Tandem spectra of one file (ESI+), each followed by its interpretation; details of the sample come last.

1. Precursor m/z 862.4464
862.446 (378, C43H60N9O10+ (precursor)), 519.257 (125), 491.265 (152), 463.270 (151), 392.197 (229), 372.188 (933), 355.161 (343), 344.197 (195, C19H26N3O3+), 326.186 (147, C19H24N3O2+), 275.135 (98), 258.108 (180, C10H16N3O5+), 257.124 (238), 245.128 (732, C14H17N2O2+), 241.082 (115, C10H13N2O5+), 240.098 (122), 227.102 (143, C10H15N2O4+), 226.119 (999, C10H16N3O3+), 217.133 (739, C13H17N2O+), 199.108 (84, C9H15N2O3+), 198.123 (218, C9H16N3O2+), 197.128 (621, C10H17N2O2+), 169.133 (517, C9H17N2O+), 146.092 (90, C5H12N3O2+), 129.066 (94, C5H9N2O2+), 120.081 (767, C8H10N+), 115.087 (299, C5H11N2O+), 101.071 (130, C4H9N2O+), 84.044 (112, C4H6NO+)
Best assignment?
Likely formula C43H59N9O10 ([M+H]+, ion C43H60N9O10+). (p = 0.94). Retention 2.5 min.
Possible structures for C43H59N9O10 [M+H]+ (probability): CC(C)C(N)C(=O)N1CCCC1C(=O)NC(Cc1ccccc1)C(=O)NC(Cc1ccccc1)C(=O)N1CCCC1C(=O)NC(CCC(N)=O)C(=O)NC(CCC(N)=O)C(=O)O (in silico): 0.21 | none of these: 0.79

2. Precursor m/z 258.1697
241.144 (999, C13H21O4+ (NH3 lost)), 241.098 (28), 240.101 (31), 223.133 (868, C13H19O3+ (H2O + NH3 lost)), 213.102 (30), 205.122 (933, C13H17O2+ (2 H2O + NH3 lost)), 202.098 (135), 195.138 (356, C12H19O2+ (CH5NO2 lost)), 187.112 (135, C13H15O+ (H9NO3 lost)), 185.071 (30), 177.127 (354, C12H17O+ (CH7NO3 lost)), 169.101 (31), 163.112 (22), 159.117 (117, C12H15+ (CH9NO4 lost)), 145.101 (77, C11H13+ (C2H11NO4 lost)), 142.065 (22), 139.050 (24), 135.117 (70, C10H15+ (C3H9NO4 lost)), 120.081 (155), 110.060 (73), 109.064 (52, C7H9O+ (C6H15NO3 lost)), 108.081 (24), 105.070 (29), 94.065 (31), 91.054 (97, C7H7+ (C6H17NO4 lost)), 86.096 (23), 86.060 (29), 81.070 (31)
Which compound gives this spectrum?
Likely formula C13H20O4 ([M+NH4]+, ion C13H24NO4+). (p = 0.97). Retention 2.8 min.

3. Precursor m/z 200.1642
200.163 (108, C11H22NO2+ (precursor)), 183.138 (216, C11H19O2+ (NH3 lost)), 182.155 (27), 168.102 (51), 165.127 (460, C11H17O+ (H2O + NH3 lost)), 147.117 (633, C11H15+ (2 H2O + NH3 lost)), 137.132 (88, C10H17+ (CH5NO2 lost)), 135.117 (25), 128.950 (35), 123.117 (171, C9H15+ (C2H7NO2 lost)), 121.101 (140, C9H13+ (C2H9NO2 lost)), 119.085 (153, C9H11+ (C2H11NO2 lost)), 115.039 (99), 107.085 (71, C8H11+ (C3H11NO2 lost)), 105.070 (150, C8H9+ (C3H13NO2 lost)), 99.080 (81, C6H11O+ (C5H11NO lost)), 97.101 (26), 97.065 (81, C6H9O+ (C5H13NO lost)), 95.085 (999, C7H11+ (C4H11NO2 lost)), 93.070 (49, C7H9+ (C4H13NO2 lost)), 91.054 (114, C7H7+ (C4H15NO2 lost)), 87.044 (25), 86.096 (32), 85.065 (538, C5H9O+ (C6H13NO lost)), 83.086 (81, C6H11+ (C5H11NO2 lost)), 83.049 (31), 81.070 (988, C6H9+ (C5H13NO2 lost)), 79.054 (62, C6H7+ (C5H15NO2 lost))
What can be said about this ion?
The ion is C11H22NO2+. (p = 0.96). Retention 3.0 min.

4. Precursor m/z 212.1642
212.165 (999, C12H22NO2+ (precursor)), 194.154 (122, C12H20NO+ (H2O lost)), 184.169 (133, C11H22NO+ (CO lost)), 177.127 (51, C12H17O+ (H2O + NH3 lost)), 167.143 (177, C11H19O+ (CH3NO lost)), 166.159 (739, C11H20N+ (CH2O2 lost)), 159.117 (120, C12H15+ (2 H2O + NH3 lost)), 149.132 (565, C11H17+ (CH5NO2 lost)), 135.117 (54, C10H15+ (C2H7NO2 lost)), 133.101 (35, C10H13+ (C2H9NO2 lost)), 121.101 (129, C9H13+ (C3H9NO2 lost)), 114.091 (98, C6H12NO+ (C6H10O lost)), 111.080 (100, C7H11O+ (C5H11NO lost)), 110.096 (38, C7H12N+ (C5H10O2 lost)), 109.101 (95, C8H13+ (C4H9NO2 lost)), 107.086 (180, C8H11+ (C4H11NO2 lost)), 100.076 (57, C5H10NO+ (C7H12O lost)), 97.101 (51, C7H13+ (C5H9NO2 lost)), 97.065 (119, C6H9O+ (C6H13NO lost)), 96.081 (43, C6H10N+ (C6H12O2 lost)), 95.085 (133, C7H11+ (C5H11NO2 lost)), 93.070 (223, C7H9+ (C5H13NO2 lost)), 86.097 (577, C5H12N+ (C7H10O2 lost)), 86.060 (45, C4H8NO+ (C8H14O lost)), 85.065 (37, C5H9O+ (C7H13NO lost)), 83.086 (268, C6H11+ (C6H11NO2 lost)), 81.070 (274, C6H9+ (C6H13NO2 lost)), 79.054 (49, C6H7+ (C6H15NO2 lost))
Annotation?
The ion is C12H22NO2+. (p = 1.00). Retention 3.1 min.

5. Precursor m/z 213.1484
195.138 (588, C12H19O2+ (H2O lost)), 181.086 (558), 177.162 (37), 177.127 (516, C12H17O+ (2 H2O lost)), 167.143 (49, C11H19O+ (CH2O2 lost)), 163.075 (53), 159.117 (113, C12H15+ (3 H2O lost)), 155.107 (53, C9H15O2+ (C3H6O lost)), 153.127 (98, C10H17O+ (C2H4O2 lost)), 153.091 (456, C9H13O2+ (C3H8O lost)), 149.132 (517, C11H17+ (CH2O2 + H2O lost)), 139.075 (59, C8H11O2+ (C4H10O lost)), 137.096 (999, C9H13O+ (C3H8O2 lost)), 135.117 (259, C10H15+ (C2H6O3 lost)), 135.080 (31), 125.132 (47, C9H17+ (C3H4O3 lost)), 121.101 (610, C9H13+ (C3H8O3 lost)), 119.085 (183, C9H11+ (C3H10O3 lost)), 111.080 (206, C7H11O+ (C5H10O2 lost)), 111.044 (45, C6H7O2+ (C6H14O lost)), 109.101 (300, C8H13+ (C4H8O3 lost)), 107.085 (153, C8H11+ (C4H10O3 lost)), 95.086 (127, C7H11+ (C5H10O3 lost)), 93.070 (118, C7H9+ (C5H12O3 lost)), 88.076 (41), 85.065 (101, C5H9O+ (C7H12O2 lost)), 83.086 (122, C6H11+ (C6H10O3 lost)), 81.070 (75, C6H9+ (C6H12O3 lost))
What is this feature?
Likely formula C12H20O3 ([M+H]+, ion C12H21O3+). (p = 0.96). Retention 3.1 min.

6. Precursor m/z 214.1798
214.180 (165, C12H24NO2+ (precursor)), 197.154 (75, C12H21O2+ (NH3 lost)), 196.141 (117), 196.112 (168), 178.131 (87), 169.159 (86, C11H21O+ (CH3NO lost)), 161.132 (371, C12H17+ (2 H2O + NH3 lost)), 151.148 (481, C11H19+ (CH5NO2 lost)), 150.136 (92), 141.000 (59), 138.099 (139), 137.096 (52, C9H13O+ (C3H11NO lost)), 135.117 (64, C10H15+ (C2H9NO2 lost)), 133.101 (73, C10H13+ (C2H11NO2 lost)), 122.104 (72), 121.101 (325, C9H13+ (C3H11NO2 lost)), 119.086 (91, C9H11+ (C3H13NO2 lost)), 109.101 (377, C8H13+ (C4H11NO2 lost)), 105.070 (99, C8H9+ (C4H15NO2 lost)), 97.101 (91, C7H13+ (C5H11NO2 lost)), 97.065 (83, C6H9O+ (C6H15NO lost)), 95.085 (999, C7H11+ (C5H13NO2 lost)), 93.070 (115, C7H9+ (C5H15NO2 lost)), 87.080 (73, C5H11O+ (C7H13NO lost)), 85.065 (64, C5H9O+ (C7H15NO lost)), 83.086 (321, C6H11+ (C6H13NO2 lost)), 81.070 (384, C6H9+ (C6H15NO2 lost)), 79.054 (65, C6H7+ (C6H17NO2 lost))
What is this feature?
The ion is C12H24NO2+. (p = 0.99). Retention 3.1 min.

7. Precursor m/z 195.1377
177.127 (943, C12H17O+ (H2O lost)), 159.117 (505, C12H15+ (2 H2O lost)), 153.103 (118), 150.128 (461), 149.132 (432, C11H17+ (CH2O2 lost)), 139.087 (229), 137.096 (946, C9H13O+ (C3H6O lost)), 136.047 (274), 135.117 (941, C10H15+ (C2H4O2 lost)), 135.080 (126, C9H11O+ (C3H8O lost)), 133.101 (211, C10H13+ (C2H6O2 lost)), 133.065 (321, C9H9O+ (C3H10O lost)), 125.071 (146), 123.080 (118, C8H11O+ (C4H8O lost)), 121.101 (428, C9H13+ (C3H6O2 lost)), 119.085 (433, C9H11+ (C3H8O2 lost)), 111.080 (140, C7H11O+ (C5H8O lost)), 109.065 (173, C7H9O+ (C5H10O lost)), 107.085 (344, C8H11+ (C4H8O2 lost)), 97.065 (150, C6H9O+ (C6H10O lost)), 95.085 (325, C7H11+ (C5H8O2 lost)), 95.049 (999, C6H7O+ (C6H12O lost)), 94.065 (132), 93.070 (438, C7H9+ (C5H10O2 lost)), 91.054 (117, C7H7+ (C5H12O2 lost)), 85.065 (142, C5H9O+ (C7H10O lost)), 81.070 (582, C6H9+ (C6H10O2 lost)), 79.054 (192, C6H7+ (C6H12O2 lost))
Best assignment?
The ion is C12H19O2+. (p = 1.00). Retention 3.3 min.

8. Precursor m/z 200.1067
200.106 (999, C13H14NO+ (precursor)), 185.083 (7), 182.097 (35, C13H12N+ (H2O lost)), 172.112 (35, C12H14N+ (CO lost)), 172.076 (8), 167.073 (8), 165.155 (10), 158.961 (9), 158.096 (90, C11H12N+ (C2H2O lost)), 155.085 (27, C12H11+ (CH3NO lost)), 153.955 (9), 147.117 (8), 146.961 (38), 140.106 (9), 135.945 (18), 131.049 (230, C9H7O+ (C4H7N lost)), 128.951 (37), 125.961 (7), 122.060 (46, C7H8NO+ (C6H6 lost)), 117.070 (11, C9H9+ (C4H5NO lost)), 103.054 (20, C8H7+ (C5H7NO lost)), 102.091 (18), 100.076 (9, C5H10NO+ (C8H4 lost)), 96.044 (10, C5H6NO+ (C8H8 lost)), 91.054 (58, C7H7+ (C6H7NO lost)), 88.968 (11), 88.076 (7), 81.070 (22, C6H9+ (C7H5NO lost))
Identity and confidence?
The ion is C13H14NO+. (p = 0.99). Retention 3.4 min.

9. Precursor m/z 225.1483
225.148 (500, C13H21O3+ (precursor)), 207.174 (353), 207.138 (561, C13H19O2+ (H2O lost)), 189.164 (530), 189.127 (363, C13H17O+ (2 H2O lost)), 179.143 (328, C12H19O+ (CH2O2 lost)), 165.127 (860, C11H17O+ (C2H4O2 lost)), 161.133 (503), 149.133 (719, C11H17+ (C2H4O3 lost)), 147.117 (451), 141.092 (218), 137.132 (850, C10H17+ (C3H4O3 lost)), 133.101 (447, C10H13+ (C3H8O3 lost)), 123.117 (332), 123.080 (291, C8H11O+ (C5H10O2 lost)), 121.101 (429, C9H13+ (C4H8O3 lost)), 119.086 (343), 111.080 (352, C7H11O+ (C6H10O2 lost)), 109.101 (526, C8H13+ (C5H8O3 lost)), 109.065 (467, C7H9O+ (C6H12O2 lost)), 107.085 (696, C8H11+ (C5H10O3 lost)), 105.070 (315, C8H9+ (C5H12O3 lost)), 97.065 (322, C6H9O+ (C7H12O2 lost)), 95.086 (999, C7H11+ (C6H10O3 lost)), 93.070 (426, C7H9+ (C6H12O3 lost)), 85.065 (291, C5H9O+ (C8H12O2 lost)), 83.086 (337, C6H11+ (C7H10O3 lost)), 81.070 (678, C6H9+ (C7H12O3 lost))
Annotation?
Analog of FA 12:3; mass difference +30.0106, +CH2O. (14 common, 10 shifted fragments) Likely C13H20O3, observed as [M+H]+. The link is tentative. Retention 3.4 min.

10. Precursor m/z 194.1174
194.117 (999, C11H16NO2+ (precursor)), 177.091 (25, C11H13O2+ (NH3 lost)), 149.060 (12), 135.117 (31, C10H15+ (CHNO2 lost)), 135.044 (469, C8H7O2+ (C3H9N lost)), 107.049 (32, C7H7O+ (C4H9NO lost))
Best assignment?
The ion is C11H16NO2+. (p = 0.99). Retention 3.5 min.

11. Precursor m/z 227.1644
209.154 (949, C13H21O2+ (H2O lost)), 191.143 (622, C13H19O+ (2 H2O lost)), 182.097 (172), 173.133 (283, C13H17+ (3 H2O lost)), 167.143 (147, C11H19O+ (C2H4O2 lost)), 163.149 (445, C12H19+ (CH2O2 + H2O lost)), 153.090 (219, C9H13O2+ (C4H10O lost)), 151.112 (255, C10H15O+ (C3H8O2 lost)), 149.133 (999, C11H17+ (C2H6O3 lost)), 147.117 (223, C11H15+ (C2H8O3 lost)), 135.117 (326, C10H15+ (C3H8O3 lost)), 133.101 (319, C10H13+ (C3H10O3 lost)), 125.096 (197, C8H13O+ (C5H10O2 lost)), 123.117 (261, C9H15+ (C4H8O3 lost)), 121.101 (405, C9H13+ (C4H10O3 lost)), 113.060 (159, C6H9O2+ (C7H14O lost)), 111.080 (175, C7H11O+ (C6H12O2 lost)), 109.101 (662, C8H13+ (C5H10O3 lost)), 107.086 (541, C8H11+ (C5H12O3 lost)), 99.080 (134, C6H11O+ (C7H12O2 lost)), 99.044 (282, C5H7O2+ (C8H16O lost)), 97.065 (162, C6H9O+ (C7H14O2 lost)), 95.086 (563, C7H11+ (C6H12O3 lost)), 93.070 (399, C7H9+ (C6H14O3 lost)), 90.977 (266), 86.097 (140), 85.065 (341, C5H9O+ (C8H14O2 lost)), 81.070 (376, C6H9+ (C7H14O3 lost))
Annotation?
The ion is best explained as C13H23O3+. Retention 3.5 min.

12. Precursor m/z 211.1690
211.169 (258, C13H23O2+ (precursor)), 193.159 (380, C13H21O+ (H2O lost)), 175.148 (935, C13H19+ (2 H2O lost)), 151.148 (194, C11H19+ (C2H4O2 lost)), 151.112 (112, C10H15O+ (C3H8O lost)), 149.133 (165, C11H17+ (C2H6O2 lost)), 147.117 (218, C11H15+ (C2H8O2 lost)), 137.096 (166, C9H13O+ (C4H10O lost)), 135.117 (177, C10H15+ (C3H8O2 lost)), 133.101 (428, C10H13+ (C3H10O2 lost)), 123.080 (112, C8H11O+ (C5H12O lost)), 121.101 (116, C9H13+ (C4H10O2 lost)), 119.085 (390), 111.080 (132, C7H11O+ (C6H12O lost)), 109.101 (687, C8H13+ (C5H10O2 lost)), 109.065 (243, C7H9O+ (C6H14O lost)), 107.085 (201, C8H11+ (C5H12O2 lost)), 105.070 (172, C8H9+ (C5H14O2 lost)), 97.101 (298, C7H13+ (C6H10O2 lost)), 97.065 (209, C6H9O+ (C7H14O lost)), 95.085 (999, C7H11+ (C6H12O2 lost)), 93.070 (270, C7H9+ (C6H14O2 lost)), 91.054 (155, C7H7+ (C6H16O2 lost)), 86.097 (91), 83.086 (417, C6H11+ (C7H12O2 lost)), 81.070 (566, C6H9+ (C7H14O2 lost)), 80.948 (106), 79.054 (128, C6H7+ (C7H16O2 lost))
Which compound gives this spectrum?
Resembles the [M+H-H2O]+ spectrum of 3-hydroxylauric acid (CCCCCCCCCC(O)CC(=O)O, m/z 199.1693); the precursor differs by +C. 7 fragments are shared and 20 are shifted. That gives C13H23O2+. The link is tentative. Retention 3.7 min.

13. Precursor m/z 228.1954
228.196 (150, C13H26NO2+ (precursor)), 211.169 (114, C13H23O2+ (NH3 lost)), 193.159 (333, C13H21O+ (H2O + NH3 lost)), 175.148 (830, C13H19+ (2 H2O + NH3 lost)), 151.148 (124, C11H19+ (C2H7NO2 lost)), 149.132 (89, C11H17+ (C2H9NO2 lost)), 147.117 (143, C11H15+ (C2H11NO2 lost)), 137.096 (95), 135.117 (80, C10H15+ (C3H11NO2 lost)), 133.101 (244, C10H13+ (C3H13NO2 lost)), 123.117 (88, C9H15+ (C4H11NO2 lost)), 123.080 (53, C8H11O+ (C5H15NO lost)), 121.101 (62, C9H13+ (C4H13NO2 lost)), 119.085 (203, C9H11+ (C4H15NO2 lost)), 111.117 (51, C8H15+ (C5H11NO2 lost)), 111.080 (121, C7H11O+ (C6H15NO lost)), 109.101 (656, C8H13+ (C5H13NO2 lost)), 107.085 (82, C8H11+ (C5H15NO2 lost)), 105.070 (73, C8H9+ (C5H17NO2 lost)), 97.101 (289, C7H13+ (C6H13NO2 lost)), 97.065 (91, C6H9O+ (C7H17NO lost)), 95.085 (999, C7H11+ (C6H15NO2 lost)), 93.070 (118, C7H9+ (C6H17NO2 lost)), 91.054 (62, C7H7+ (C6H19NO2 lost)), 85.065 (59, C5H9O+ (C8H17NO lost)), 83.086 (379, C6H11+ (C7H15NO2 lost)), 81.070 (410, C6H9+ (C7H17NO2 lost)), 79.054 (52, C6H7+ (C7H19NO2 lost))
What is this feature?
The ion is C13H26NO2+. Likely class: Fatty Acyls. (p = 1.00). Retention 3.8 min.

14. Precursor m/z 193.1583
193.159 (999, C13H21O+ (precursor)), 175.148 (869, C13H19+ (H2O lost)), 166.122 (108), 151.112 (49, C10H15O+ (C3H6 lost)), 149.132 (140, C11H17+ (C2H4O lost)), 148.112 (54), 147.117 (163, C11H15+ (C2H6O lost)), 137.096 (64, C9H13O+ (C4H8 lost)), 135.117 (166, C10H15+ (C3H6O lost)), 133.101 (321, C10H13+ (C3H8O lost)), 123.117 (45, C9H15+ (C4H6O lost)), 123.080 (61, C8H11O+ (C5H10 lost)), 121.101 (114, C9H13+ (C4H8O lost)), 119.085 (288, C9H11+ (C4H10O lost)), 111.080 (60, C7H11O+ (C6H10 lost)), 109.101 (213, C8H13+ (C5H8O lost)), 109.065 (55, C7H9O+ (C6H12 lost)), 107.960 (53), 107.086 (159, C8H11+ (C5H10O lost)), 105.070 (139, C8H9+ (C5H12O lost)), 97.065 (67, C6H9O+ (C7H12 lost)), 95.085 (340, C7H11+ (C6H10O lost)), 93.070 (182, C7H9+ (C6H12O lost)), 91.054 (122, C7H7+ (C6H14O lost)), 85.065 (64, C5H9O+ (C8H12 lost)), 83.049 (56, C5H7O+ (C8H14 lost)), 81.070 (219, C6H9+ (C7H12O lost)), 79.054 (51, C6H7+ (C7H14O lost))
Annotation?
The ion is C13H21O+. May be an in-source fragment. (p = 1.00). Retention 3.8 min.

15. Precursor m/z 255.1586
255.159 (190, C14H23O4+ (precursor)), 237.185 (48), 237.149 (41, C14H21O3+ (H2O lost)), 209.154 (20), 199.096 (999, C10H15O4+ (C4H8 lost)), 195.138 (23), 181.086 (539, C10H13O3+ (C4H10O lost)), 167.143 (28), 155.070 (148, C8H11O3+ (C6H12O lost)), 153.091 (59, C9H13O2+ (C5H10O2 lost)), 143.034 (63, C6H7O4+ (C8H16 lost)), 139.075 (27), 127.075 (39), 125.096 (27), 125.023 (103, C6H5O3+ (C8H18O lost)), 121.101 (21), 111.080 (37), 109.065 (62, C7H9O+ (C7H14O3 lost)), 107.085 (21), 95.084 (30), 85.064 (23), 83.084 (125), 81.069 (43, C6H9+ (C8H14O4 lost))
Best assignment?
The ion is C14H23O4+. (p = 0.99). Retention 4.1 min.

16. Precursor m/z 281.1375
147.065 (72, C6H11O4+ (C9H10O lost)), 135.080 (999, C9H11O+ (C6H10O4 lost)), 129.054 (96, C6H9O3+ (C9H12O2 lost)), 119.085 (78, C9H11+ (C6H10O5 lost)), 111.044 (97, C6H7O2+ (C9H14O3 lost)), 107.085 (563, C8H11+ (C7H10O5 lost)), 105.070 (22), 99.044 (26), 91.054 (23), 91.039 (67, C3H7O3+ (C12H14O2 lost)), 87.044 (21), 85.028 (113, C4H5O2+ (C11H16O3 lost)), 83.049 (110, C5H7O+ (C10H14O4 lost)), 81.034 (47, C5H5O+)
What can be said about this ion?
The ion is C15H21O5+. (p = 0.99). Retention 4.5 min.
Possible structures for C15H22O6 [M+H-H2O]+ (probability): Cc1ccc(C2OC(CO)C(O)C(C(O)CO)O2)cc1C: 0.09 | Cc1ccc(C2OCC(O)C(C(O)C(O)CO)O2)c(C)c1: 0.05 | none of these: 0.86

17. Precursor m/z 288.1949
288.196 (299, C18H26NO2+ (precursor)), 236.089 (32), 232.170 (211, C15H22NO+ (C3H4O lost)), 218.154 (531, C14H20NO+ (C4H6O lost)), 214.159 (56, C15H20N+ (C3H6O2 lost)), 200.143 (999, C14H18N+ (C4H8O2 lost)), 172.112 (112, C12H14N+ (C6H12O2 lost)), 171.105 (31), 169.052 (31), 167.143 (86, C11H19O+ (C7H7NO lost)), 164.107 (70, C10H14NO+ (C8H12O lost)), 162.128 (194, C11H16N+ (C7H10O2 lost)), 149.133 (75, C11H17+ (C7H9NO2 lost)), 146.096 (269, C10H12N+ (C8H14O2 lost)), 125.096 (288, C8H13O+ (C10H13NO lost)), 107.085 (29), 106.065 (95, C7H8N+ (C11H18O2 lost)), 95.085 (35), 94.065 (37)
Best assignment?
The ion is C18H26NO2+. (p = 0.99). Retention 4.6 min.

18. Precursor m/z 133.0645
133.065 (999, C9H9O+ (precursor)), 123.080 (189), 117.960 (51), 105.070 (530, C8H9+ (CO lost)), 103.054 (78, C8H7+ (CH2O lost)), 98.007 (78), 91.054 (16), 90.001 (34), 89.002 (109), 88.022 (45), 87.100 (38), 79.054 (178, C6H7+ (C3H2O lost))
What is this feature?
The ion is C9H9O+. Likely class: Benzene and substituted derivatives. (p = 1.00). Retention 4.6 min.

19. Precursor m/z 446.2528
281.138 (158, C15H21O5+ (C10H15NO lost)), 263.127 (102, C15H19O4+ (C10H17NO2 lost)), 151.075 (35), 133.065 (999, C9H9O+), 131.070 (36), 119.085 (71, C9H11+), 113.060 (121, C6H9O2+), 95.049 (28)
What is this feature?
Likely formula C25H32O6 ([M+NH4]+, ion C25H36NO6+). (p = 0.92). Retention 4.8 min.
Possible structures for C25H32O6 [M+NH4]+ (probability): Cc1ccc(C2OC3COC(c4ccc(C(C)C)cc4)OC3C(C(O)CO)O2)cc1C: 0.18 | Cc1ccc(C2OCC3OC(c4ccc(C(C)C)cc4)OC(C(O)CO)C3O2)cc1C: 0.10 | Cc1ccc(C2OC(C(O)CO)C3OC(c4ccc(C)c(C)c4)OC(C)C3O2)cc1C: 0.05 | none of these: 0.67

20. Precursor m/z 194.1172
194.117 (999, C11H16NO2+ (precursor)), 179.094 (71, C10H13NO2+•), 166.086 (168, C9H12NO2+ (C2H4 lost)), 151.062 (38), 148.076 (15), 135.044 (385, C8H7O2+ (C3H9N lost)), 134.060 (12), 122.096 (12), 107.049 (21, C7H7O+ (C4H9NO lost))
What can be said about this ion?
The ion is C11H16NO2+. (p = 1.00). Retention 5.0 min.
Possible structures (probability): Ethyl 4-(dimethylamino)benzoate, CCOC(=O)c1ccc(N(C)C)cc1 as [M+H]+: 0.24 | 2-ethoxy-4-[1-hydroxy-2-(methylamino)ethyl]phenol, CCOc1cc(C(O)CNC)ccc1O as [M+H-H2O]+: 0.07 | none of these: 0.69

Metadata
Sample origin: Homo sapiens
Instrument: Q Exactive
Material: tooth powder
Extract: methanol-water (1:1)
Method: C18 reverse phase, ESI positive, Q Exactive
Clinical group: no disease reported
Title: phase2 1000 teeth
Repository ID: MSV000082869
